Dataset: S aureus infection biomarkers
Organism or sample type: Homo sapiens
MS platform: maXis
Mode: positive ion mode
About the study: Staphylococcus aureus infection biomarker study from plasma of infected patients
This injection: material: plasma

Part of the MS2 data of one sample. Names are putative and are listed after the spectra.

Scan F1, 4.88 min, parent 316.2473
85.0282 (999, C4H5O2+), 86.0311 (30), 95.0859 (39, C7H11+), 129.0788 (24), 144.1014 (276, C7H14NO2+ (C10H20O2 lost)), 155.1411 (28), 257.1747 (131, C14H25O4+ (C3H9N lost)), 258.1793 (27), 316.2475 (237, C17H34NO4+ precursor)
Scan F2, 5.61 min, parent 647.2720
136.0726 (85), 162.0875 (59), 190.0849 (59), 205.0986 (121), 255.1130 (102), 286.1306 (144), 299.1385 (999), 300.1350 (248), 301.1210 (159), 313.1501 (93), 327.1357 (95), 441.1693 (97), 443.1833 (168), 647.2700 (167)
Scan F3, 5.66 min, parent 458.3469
85.0278 (361, C4H5O2+), 109.1012 (70, C8H13+), 135.1164 (80, C10H15+), 144.0994 (162), 153.1289 (90), 167.1412 (69), 233.2254 (202, C17H29+), 251.2364 (114, C17H31O+), 269.1765 (73), 279.2309 (121, C18H31O2+ (C7H17NO4 lost)), 315.2522 (498, C18H35O4+ (C7H13NO2 lost)), 316.2584 (106), 353.2643 (113), 458.3473 (999, C25H48NO6+ precursor)
Scan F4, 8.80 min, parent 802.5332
124.9996 (24), 146.9811 (118, C2H5NaO4P+), 184.0726 (999), 185.0737 (40), 283.9997 (46), 597.4903 (29), 619.4683 (184), 620.4715 (83), 743.4591 (91, C41H69NaO8P+ (C3H9N lost)), 744.4625 (43), 802.5382 (74, C44H78NNaO8P+ precursor)
Scan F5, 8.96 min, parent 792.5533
184.0725 (999, C5H15NO4P+), 185.0759 (127), 186.0773 (37), 649.5200 (36), 650.5235 (20), 651.5339 (125, C43H71O4+ (C2H8NO4P lost)), 652.5341 (50), 789.6183 (23)
Scan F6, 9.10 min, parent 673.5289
97.0985 (27), 111.0794 (21), 135.1152 (35), 177.1622 (23), 184.0729 (999, C5H15NO4P+), 184.1686 (22), 185.0757 (47), 198.1852 (28), 212.1993 (22), 240.2313 (22), 303.3037 (93, C22H39+), 321.3154 (120, C22H41O+), 338.3410 (481, C22H44NO+), 339.3437 (42)

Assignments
F1 (316.2473): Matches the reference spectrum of CAR 10:0: C17H33NO4, ion [M+H]+.
F2 (647.2720): Unassigned.
F3 (458.3469): Composition C25H48NO6+; not identified further. (p = 0.98)
F4 (802.5332): Composition C44H78NNaO8P+; not identified further.
F5 (792.5533): Composition C45H79NO8P+; not identified further. Class: Glycerophospholipids. (p = 0.96)
F6 (673.5289): sphingomyelin; SM 32:2;O2; C37H73N2O6P; [M+H]+.
